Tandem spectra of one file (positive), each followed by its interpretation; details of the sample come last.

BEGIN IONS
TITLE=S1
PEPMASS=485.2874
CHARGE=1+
81.070 6
83.086 6
85.101 9
95.086 11
97.101 3
109.101 6 C8H13+
257.247 4 C16H33O2+
313.238 5
313.273 100 C19H37O3+ loss of C3H9O6P
314.276 25
END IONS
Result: C22H45O9P, [M+H]+: LPG 16:0 or an isomer (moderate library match). Compound class: lysophosphatidylglycerol. Retention 307 s.

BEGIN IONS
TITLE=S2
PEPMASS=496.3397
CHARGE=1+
86.097 17 C5H12N+
104.107 83 C5H14NO+
105.110 5
125.000 7 C2H6O4P+
184.073 100 C5H15NO4P+
185.077 6
478.329 7 C24H49NO6P+ loss of H2O
496.340 17 precursor
END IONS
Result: Lipid: LPC 16:0 (C24H50NO7P, [M+H]+). Retention 308 s.

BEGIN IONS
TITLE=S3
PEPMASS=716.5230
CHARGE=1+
81.070 32 C6H9+
83.086 12 C6H11+
85.101 9 C6H13+
93.070 8 C7H9+
95.086 32 C7H11+
97.101 7 C7H13+
109.101 18 C8H13+
123.117 10 C9H15+
575.504 100 C37H67O4+ loss of C2H8NO4P
576.507 48
END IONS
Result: Fragments are those of a phosphatidylethanolamine. Mass fits PE 34:2, C39H74NO8P, as [M+H]+. Retention 309 s.

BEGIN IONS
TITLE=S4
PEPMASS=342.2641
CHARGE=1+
81.070 100 C6H9+
93.070 61 C7H9+
95.086 61 C7H11+
105.070 51 C8H9+
107.086 51 C8H11+
119.086 60 C9H11+
133.101 65 C10H13+
135.117 62 C10H15+
147.117 52 C11H15+ loss of C8H21NO4
275.200 89 C18H27O2+ loss of CH9NO2
END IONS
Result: Ion formula C19H36NO4+; adduct and structure open. Confidence 1.00. Retention 310 s.

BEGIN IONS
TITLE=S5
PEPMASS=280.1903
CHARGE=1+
81.070 8 C6H9+ loss of C10H17NO3
95.086 8 C7H11+ loss of C9H15NO3
107.085 2 C8H11+ loss of C8H15NO3
109.101 4 C8H13+ loss of C8H13NO3
123.117 2 C9H15+ loss of C7H11NO3
137.060 4 C8H9O2+ loss of C8H17NO
224.128 32 C12H18NO3+ loss of C4H8
225.132 5
267.158 2
280.190 100 precursor
END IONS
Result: Ion formula C16H26NO3+; adduct and structure open. Confidence 0.99. Retention 310 s.

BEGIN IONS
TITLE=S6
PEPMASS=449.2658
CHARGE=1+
81.070 45 C6H9+
83.085 16 C6H11+
93.070 13 C7H9+
95.085 46 C7H11+
97.101 12 C7H13+
109.101 24 C8H13+
113.000 64 CH6O4P+
169.026 56 C4H10O5P+
337.273 100 C21H37O3+ loss of CH5O4P
338.276 29
END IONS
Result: Ion C22H42O7P+, likely [M+H]+ of C22H41O7P; structure open. Likely class: Glycerophospholipids. Confidence 0.98. Retention 311 s.
Structure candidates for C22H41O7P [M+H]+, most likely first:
- CCCCCC=CCC=CCCCCCCCC(=O)OCC(O)COP(=O)(O)OC: 44%
- CCCCCC=CCC=CCCCCCCCC(=O)OC(CO)COP(=O)(O)OC (in silico): 5%
- something else: 51%

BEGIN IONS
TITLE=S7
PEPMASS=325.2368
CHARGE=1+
81.070 100 C6H9+
93.070 46 C7H9+
95.086 55 C7H11+
105.070 43 C8H9+
107.086 47 C8H11+
119.086 56 C9H11+
133.101 66 C10H13+ loss of C9H20O4
147.117 52 C11H15+ loss of C8H18O4
275.200 94 C18H27O2+ loss of CH6O2
310.310 47
END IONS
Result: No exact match. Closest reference: FA 18:2;O3 ([M+H-H2O]+ 311.2217), shifted by +14.0157 (+CH2). That gives C19H33O4+. Probably one more CH2 (methylated form or homolog); the site is not known. The scaffold is a hypothesis. Retention 312 s.

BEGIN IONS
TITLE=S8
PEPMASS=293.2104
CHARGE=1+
81.070 71 C6H9+
93.070 30 C7H9+
95.085 41 C7H11+ loss of C11H18O3
97.065 36 C6H9O+ loss of C12H20O2
109.065 38 C7H9O+ loss of C11H20O2
119.086 30 C9H11+ loss of C9H18O3
133.101 39 C10H13+ loss of C8H16O3
147.117 31 C11H15+ loss of C7H14O3
275.200 100 C18H27O2+ loss of H2O
293.211 49 precursor
END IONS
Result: Ion formula C18H29O3+; adduct and structure open. Likely class: Fatty Acyls. Confidence 1.00. Retention 312 s.

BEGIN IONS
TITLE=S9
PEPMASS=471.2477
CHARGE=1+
81.070 14 C6H9+
83.086 5 C6H11+
95.086 13 C7H11+
97.101 4
109.101 6 C8H13+
134.982 100 CH5NaO4P+
337.273 36 C21H37O3+ loss of CH4NaO4P
338.277 10
359.256 10 C21H36NaO3+ loss of CH5O4P
471.248 35 precursor
END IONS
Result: Ion C22H41NaO7P+, likely [M+Na]+ of C22H41O7P; structure open. Likely class: Glycerophospholipids. Confidence 0.94. Retention 312 s.
Structure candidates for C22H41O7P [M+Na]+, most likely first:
- CCCCCC=CCC=CCCCCCCCC(=O)OCC(O)COP(=O)(O)OC: 43%
- CCCCCC=CCC=CCCCCCCCC(=O)OC(CO)COP(=O)(O)OC (in silico): 6%
- something else: 51%

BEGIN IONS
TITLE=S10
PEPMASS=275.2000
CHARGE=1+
81.070 20 C6H9+ loss of C12H18O2
91.054 15 C7H7+ loss of C11H20O2
93.070 16 C7H9+ loss of C11H18O2
105.070 25 C8H9+ loss of C10H18O2
107.086 15 C8H11+ loss of C10H16O2
119.086 28 C9H11+ loss of C9H16O2
133.101 38 C10H13+ loss of C8H14O2
147.117 19 C11H15+ loss of C7H12O2
235.169 37 C15H23O2+ loss of C3H4
275.200 100 precursor
END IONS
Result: Ion formula C18H27O2+; adduct and structure open. Likely class: Fatty Acyls. Confidence 1.00. Retention 312 s.

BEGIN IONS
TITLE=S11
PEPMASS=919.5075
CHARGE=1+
81.070 8 C6H9+
83.086 3
95.086 8 C7H11+
109.101 4
134.982 90 CH5NaO4P+
337.273 33 C21H37O3+
338.277 8
359.256 10 C21H36NaO3+
471.248 100 C22H41NaO7P+
472.251 27
END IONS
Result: Ion formula C44H82NaO14P2+; adduct and structure open. Confidence 0.91. Retention 313 s.

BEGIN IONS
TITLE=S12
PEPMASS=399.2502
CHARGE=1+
83.086 25 C6H11+
95.087 5
98.984 18 H4O4P+
101.096 36 C6H13O+
119.086 6
125.000 7 C2H6O4P+
143.010 16 C2H8O5P+
199.073 100 C6H16O5P+
200.077 8
299.161 35 C12H28O6P+ loss of C6H12O
END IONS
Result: Tentative: Tri(butoxyethyl)phosphate (C18H39O7P, [M+H]+), CCCCOCCOP(=O)(OCCOCCCC)OCCOCCCC, or a close isomer. Belongs to Organic acids and derivatives / Organic phosphoric acids and derivatives. Retention 317 s.

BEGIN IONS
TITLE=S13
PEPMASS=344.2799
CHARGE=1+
81.070 71 C6H9+
93.070 63 C7H9+
95.086 48 C7H11+
107.086 37 C8H11+
121.101 38 C9H13+
135.117 34 C10H15+
139.112 45 C9H15O+
149.133 46 C11H17+ loss of C8H21NO4
277.216 100 C18H29O2+ loss of CH9NO2
309.242 36 C19H33O3+ loss of H2O + NH3
END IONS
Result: Ion C19H38NO4+, likely [M+NH4]+ of C19H34O4; structure open. Likely class: Fatty Acyls. Confidence 0.97. Retention 318 s.

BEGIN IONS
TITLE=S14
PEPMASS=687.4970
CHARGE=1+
81.070 40 C6H9+
83.086 15 C6H11+
85.101 12 C6H13+
93.070 11 C7H9+
95.086 44 C7H11+
109.101 24 C8H13+
123.117 12 C9H15+
169.026 16 C4H10O5P+
575.503 100 C37H67O4+ loss of CH5O4P
576.507 50
END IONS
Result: Ion C38H72O8P+, likely [M+H]+ of C38H71O8P; structure open. Likely class: Glycerophospholipids. Confidence 0.97. Retention 322 s.
Structure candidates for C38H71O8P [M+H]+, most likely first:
- CCCCCC=CCC=CCCCCCCCC(=O)OC(COC(=O)CCCCCCCCCCCCCCC)COP(=O)(O)OC: 30%
- CCCCCC=CCC=CCCCCCCCC(=O)OCC(COP(=O)(O)OC)OC(=O)CCCCCCCCCCCCCCC (in silico): 5%
- something else: 65%

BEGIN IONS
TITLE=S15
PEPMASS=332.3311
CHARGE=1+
89.060 2
91.054 48 C7H7+
92.058 4
240.269 27 C16H34N+ loss of C7H8
241.272 5
313.328 2
332.331 100 precursor
END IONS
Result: Benzyl-dimethyl-tetradecylammonium, CCCCCCCCCCCCCC[N+](C)(C)Cc1ccccc1 or a close isomer (C23H42N, [M]+). Likely class: Benzene and substituted derivatives. Confidence 0.94. Retention 328 s.
Structure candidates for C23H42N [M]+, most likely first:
- Benzyl-dimethyl-tetradecylammonium, CCCCCCCCCCCCCC[N+](C)(C)Cc1ccccc1: 94%
- something else: 6%

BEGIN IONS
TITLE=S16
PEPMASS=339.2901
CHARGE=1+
81.070 46 C6H9+
83.086 38 C6H11+
93.070 22 C7H9+
95.086 47 C7H11+
97.101 27 C7H13+
109.101 24 C8H13+
121.101 27 C9H13+
135.117 21 C10H15+
277.216 26 C18H29O2+ loss of C3H10O
339.290 100 precursor
END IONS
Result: Ion formula C21H39O3+; adduct and structure open. Likely class: Glycerolipids. May be an in-source fragment. Confidence 1.00. Retention 331 s.

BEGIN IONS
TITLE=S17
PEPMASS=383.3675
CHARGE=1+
81.070 29 C6H9+
95.086 34 C7H11+
109.101 37 C8H13+
123.117 17 C9H15+
135.117 37 C10H15+
147.117 61 C11H15+
149.133 20 C11H17+
161.133 54 C12H17+
175.148 21 C13H19+
383.367 100 precursor
END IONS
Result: Ion formula C28H47+; adduct and structure open. Likely class: Steroids and steroid derivatives. Confidence 1.00. Retention 333 s.
Structure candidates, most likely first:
- Campesterol, CC(C)C(C)CCC(C)C1CCC2C3CC=C4CC(O)CCC4(C)C3CCC12C as [M+H-H2O]+: 26%
- 6alpha-hydroxycampestanol, CC(C)C(C)CCC(C)C1CCC2C3CC(O)C4CC(O)CCC4(C)C3CCC12C as [M+H-2H2O]+: 4%
- something else: 70%

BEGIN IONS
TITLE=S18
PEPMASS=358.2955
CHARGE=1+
83.086 17 C6H11+
85.101 20 C6H13+
95.086 13 C7H11+
111.080 11 C7H11O+
113.096 28 C7H13O+
165.128 30 C11H17O+ loss of C9H23NO3
277.216 100 C18H29O2+ loss of C2H11NO2
278.219 25
309.242 48 C19H33O3+ loss of CH7NO
310.245 14
END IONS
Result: Ion C20H40NO4+, likely [M+NH4]+ of C20H36O4; structure open. Confidence 0.94. Retention 335 s.
Structure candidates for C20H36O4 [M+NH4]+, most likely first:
- dimethyl (E)-octadec-9-enedioate, COC(=O)CCCCCCCC=CCCCCCCCC(=O)OC: 10%
- something else: 90%

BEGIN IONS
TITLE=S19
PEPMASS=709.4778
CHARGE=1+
81.070 20 C6H9+
95.086 22 C7H11+
109.101 11 C8H13+
134.982 100 CH5NaO4P+
575.503 15
596.474 9
597.485 76
598.489 35
599.501 21 C37H68NaO4+ loss of CH3O4P
709.479 27 precursor
END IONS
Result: Ion C38H71NaO8P+, likely [M+Na]+ of C38H71O8P; structure open. Likely class: Glycerophospholipids. Confidence 0.94. Retention 336 s.
Structure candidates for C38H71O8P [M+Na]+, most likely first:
- CCCCCC=CCC=CCCCCCCCC(=O)OC(COC(=O)CCCCCCCCCCCCCCC)COP(=O)(O)OC: 30%
- CCCCCC=CCC=CCCCCCCCC(=O)OCC(COP(=O)(O)OC)OC(=O)CCCCCCCCCCCCCCC (in silico): 5%
- CCCCCCC=CCC=CCCCCCCCC(=O)OC(COC(=O)CCCCCCCCCCCCCC)COP(=O)(O)OC: 4%
- CCCCCC=CCC=CCCCCCCCCCC(=O)OC(COC(=O)CCCCCCCCCCCCC)COP(=O)(O)OC: 3%
- something else: 58%

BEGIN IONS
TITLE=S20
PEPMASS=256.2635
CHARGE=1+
83.086 1 C6H11+ loss of C10H23NO
85.101 1 C6H13+ loss of C10H21NO
88.076 10 C4H10NO+ loss of C12H24
95.086 1 C7H11+ loss of C9H23NO
97.101 1 C7H13+ loss of C9H21NO
100.077 1 C5H10NO+ loss of C11H24
102.091 6 C5H12NO+ loss of C11H22
116.107 2 C6H14NO+ loss of C10H20
130.122 1 C7H16NO+ loss of C9H18
256.263 100 precursor
END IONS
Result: Level 3: C16H33NO | [M+H]+ | Palmitamide or isomer | CCCCCCCCCCCCCCCC(N)=O Shorthand FA 16:0 amide. Chain isomers are possible. (Fatty Acyls). Retention 339 s.

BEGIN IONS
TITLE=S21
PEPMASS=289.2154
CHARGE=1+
85.065 90 C5H9O+
93.070 35 C7H9+ loss of C12H20O2
95.086 40 C7H11+ loss of C12H18O2
119.086 64 C9H11+ loss of C10H18O2
125.096 82 C8H13O+ loss of C11H16O
133.103 26
151.112 80 C10H15O+ loss of C9H14O
173.133 41 C13H17+ loss of C6H12O2
183.117 32
289.215 100 precursor
END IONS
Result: Ion formula C19H29O2+; adduct and structure open. Confidence 1.00. Retention 345 s.

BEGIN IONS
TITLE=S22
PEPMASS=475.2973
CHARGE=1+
251.047 80 C12H12O4P+
252.050 13
306.126 4
307.109 72 C16H20O4P+ loss of C12H24
308.112 13
362.188 8
363.172 100 C20H28O4P+ loss of C8H16
364.175 28
419.235 17 C24H36O4P+ loss of C4H8
420.237 5
END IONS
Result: Ion C28H44O4P+, likely [M+H]+ of C28H43O4P; structure open. Likely class: Organic phosphoric acids and derivatives. Confidence 0.90. Retention 345 s.
Structure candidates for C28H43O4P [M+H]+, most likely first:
- bis(2,4-ditert-butylphenyl) hydrogen phosphate, CC(C)(C)c1ccc(OP(=O)(O)Oc2ccc(C(C)(C)C)cc2C(C)(C)C)c(C(C)(C)C)c1: 30%
- bis(2,6-ditert-butylphenyl) hydrogen phosphate, CC(C)(C)c1cccc(C(C)(C)C)c1OP(=O)(O)Oc1c(C(C)(C)C)cccc1C(C)(C)C: 7%
- CC(C)(C)CC(C)(C)c1ccc(OP(=O)(O)Oc2ccc(C(C)(C)CC(C)(C)C)cc2)cc1: 4%
- bis(3,5-ditert-butylphenyl) hydrogen phosphate, CC(C)(C)c1cc(OP(=O)(O)Oc2cc(C(C)(C)C)cc(C(C)(C)C)c2)cc(C(C)(C)C)c1: 3%
- something else: 56%

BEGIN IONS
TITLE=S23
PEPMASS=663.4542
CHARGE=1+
327.078 22 C18H16O4P+
383.141 39 C22H24O4P+
439.203 57 C26H32O4P+
440.206 18
495.266 100 C30H40O4P+ loss of C12H24
496.269 37
551.328 49 C34H48O4P+ loss of C8H16
552.331 22
607.391 30 C38H56O4P+ loss of C4H8
608.394 15
END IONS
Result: Tris(2,4-di-tert-butylphenyl)phosphate, C42H63O4P, [M+H]+, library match (level 2). SMILES CC(C)(C)c1ccc(OP(=O)(Oc2ccc(C(C)(C)C)cc2C(C)(C)C)Oc2ccc(C(C)(C)C)cc2C(C)(C)C)c(C(C)(C)C)c1. Compound class: Organic acids and derivatives / Organic phosphoric acids and derivatives. Retention 349 s.

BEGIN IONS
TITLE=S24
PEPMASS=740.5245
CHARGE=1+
81.070 31 C6H9+
95.085 31 C7H11+
149.060 24 C9H9O2+
239.055 39
241.070 30
306.278 100 C20H36NO+
337.273 26 C21H37O3+
551.501 30
599.503 49 C39H67O4+ loss of C2H8NO4P
663.494 40 C36H72O8P+ loss of C5H3N
END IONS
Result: [M+H]+ of PE 36:4, C41H74NO8P (rule-based lipid annotation). Retention 359 s.

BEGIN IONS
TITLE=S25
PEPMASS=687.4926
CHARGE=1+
81.070 57 C6H9+
83.086 22 C6H11+
85.101 22 C6H13+
93.070 21 C7H9+
95.086 61 C7H11+
109.101 36 C8H13+
573.489 46 C37H65O4+ loss of CH7O4P
574.491 22
575.504 100 C37H67O4+ loss of CH5O4P
576.507 48
END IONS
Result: Ion C38H72O8P+, likely [M+H]+ of C38H71O8P; structure open. Likely class: Glycerophospholipids. Confidence 0.95. Retention 365 s.
Structure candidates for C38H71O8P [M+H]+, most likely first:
- CCCCCC=CCC=CCCCCCCCC(=O)OC(COC(=O)CCCCCCCCCCCCCCC)COP(=O)(O)OC: 30%
- CCCCCC=CCC=CCCCCCCCC(=O)OCC(COP(=O)(O)OC)OC(=O)CCCCCCCCCCCCCCC (in silico): 5%
- something else: 65%

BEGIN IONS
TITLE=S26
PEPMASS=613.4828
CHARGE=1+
81.070 62 C6H9+
93.070 38 C7H9+
95.086 67 C7H11+
109.101 42 C8H13+
121.101 40 C9H13+
133.101 32 C10H13+
135.117 33 C10H15+
147.117 33 C11H15+
335.258 33 C21H35O3+
613.483 100 precursor
END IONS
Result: Ion C39H65O5+, likely [M+H]+ of C39H64O5; structure open. Likely class: Glycerolipids. Confidence 0.96. Retention 372 s.

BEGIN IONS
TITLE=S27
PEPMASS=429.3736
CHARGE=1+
95.086 7 C7H11+
149.096 10 C10H13O+
163.112 19 C11H15O+
165.091 100 C10H13O2+
166.095 11
167.070 14
177.091 10 C11H13O2+
191.107 11 C12H15O2+
205.123 12 C13H17O2+
429.373 33 precursor
END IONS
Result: Ion formula C29H49O2+; adduct and structure open. Likely class: Prenol lipids. Confidence 0.99. Retention 393 s.

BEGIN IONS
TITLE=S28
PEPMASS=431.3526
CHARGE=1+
85.101 8 C6H13+
151.076 24 C9H11O2+
165.055 8 C9H9O3+
165.091 10 C10H13O2+
167.070 100 C9H11O3+
168.074 11
189.091 8 C12H13O2+
193.086 13 C11H13O3+
207.102 15 C12H15O3+
431.352 29 precursor
END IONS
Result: Ion formula C28H47O3+; adduct and structure open. Confidence 0.99. Retention 398 s.

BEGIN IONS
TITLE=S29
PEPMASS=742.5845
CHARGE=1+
94.065 6 C6H8N+
95.086 5 C7H11+
121.101 5 C9H13+
250.253 8 C17H32N+
262.253 100 C18H32N+
263.256 22
280.263 8 C18H34NO+
544.509 16 C36H66NO2+ loss of C6H14O7
545.513 8 C33H69O5+ loss of C9H11NO4
562.520 8 C36H68NO3+ loss of C6H12O6
END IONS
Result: [M+H]+ of HexCer 36:2;O3, C42H79NO9. Confidence 0.97. Retention 406 s.

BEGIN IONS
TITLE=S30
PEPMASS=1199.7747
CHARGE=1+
203.143 8 C14H19O+
219.175 100 C15H23O+ (*Cc1cc(C(C)(C)C)c(O)c(C(C)(C)C)c1)
220.178 18
921.589 3
1199.774 27 precursor
END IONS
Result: Best structure, with high confidence: Antioxidant 1010, CC(C)(C)c1cc(CCC(=O)OCC(COC(=O)CCc2cc(C(C)(C)C)c(O)c(C(C)(C)C)c2)(COC(=O)CCc2cc(C(C)(C)C)c(O)c(C(C)(C)C)c2)COC(=O)CCc2cc(C(C)(C)C)c(O)c(C(C)(C)C)c2)cc(C(C)(C)C)c1O (C73H108O12, [M+Na]+). Confidence 0.95. Retention 408 s.
Structure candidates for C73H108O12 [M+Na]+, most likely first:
- Antioxidant 1010, CC(C)(C)c1cc(CCC(=O)OCC(COC(=O)CCc2cc(C(C)(C)C)c(O)c(C(C)(C)C)c2)(COC(=O)CCc2cc(C(C)(C)C)c(O)c(C(C)(C)C)c2)COC(=O)CCc2cc(C(C)(C)C)c(O)c(C(C)(C)C)c2)cc(C(C)(C)C)c1O: 95%
- something else: 5%

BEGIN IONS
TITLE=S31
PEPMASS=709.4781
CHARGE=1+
81.070 22 C6H9+
93.070 7 C7H9+
95.086 20 C7H11+
109.101 10 C8H13+
134.982 100 CH5NaO4P+
575.504 15 C37H67O4+ loss of CH4NaO4P
597.486 72
598.489 37
599.496 6
709.476 24 precursor
END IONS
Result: Ion C38H71NaO8P+, likely [M+Na]+ of C38H71O8P; structure open. Likely class: Glycerophospholipids. Confidence 0.95. Retention 412 s.
Structure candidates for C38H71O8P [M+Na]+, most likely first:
- CCCCCC=CCC=CCCCCCCCC(=O)OC(COC(=O)CCCCCCCCCCCCCCC)COP(=O)(O)OC: 30%
- CCCCCC=CCC=CCCCCCCCC(=O)OCC(COP(=O)(O)OC)OC(=O)CCCCCCCCCCCCCCC (in silico): 5%
- CCCCCCC=CCC=CCCCCCCCC(=O)OC(COC(=O)CCCCCCCCCCCCCC)COP(=O)(O)OC: 4%
- CCCCCC=CCC=CCCCCCCCCCC(=O)OC(COC(=O)CCCCCCCCCCCCC)COP(=O)(O)OC: 3%
- something else: 58%

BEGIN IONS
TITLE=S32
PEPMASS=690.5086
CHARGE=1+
81.070 36 C6H9+
83.087 11
85.102 12 C6H13+
95.086 34 C7H11+
109.101 16 C8H13+
123.118 12
155.013 11
575.504 100
576.507 48
577.525 12
END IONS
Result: Ion formula C37H73NO8P+; adduct and structure open. Likely class: Glycerophospholipids. Confidence 1.00. Retention 416 s.

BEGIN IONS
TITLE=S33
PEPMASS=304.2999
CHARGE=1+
91.054 46 C7H7+
92.059 5
129.989 4
212.237 26 C14H30N+ loss of C7H8
213.244 5
304.299 100 precursor
END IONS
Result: Benzododecinium, CCCCCCCCCCCC[N+](C)(C)Cc1ccccc1 or a close isomer (C21H38N, [M]+). Likely class: Benzene and substituted derivatives. Confidence 0.94. Retention 416 s.
Structure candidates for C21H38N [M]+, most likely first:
- Benzododecinium, CCCCCCCCCCCC[N+](C)(C)Cc1ccccc1: 94%
- something else: 6%

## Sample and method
Organism: Zea mays
Instrument: Q-Exactive
Preparation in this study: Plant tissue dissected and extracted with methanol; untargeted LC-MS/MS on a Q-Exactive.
Extract: methanol
Material: corn plant tissue
Treatment: untreated control
Dataset: Corn-Bacillus Interaction V
Keywords: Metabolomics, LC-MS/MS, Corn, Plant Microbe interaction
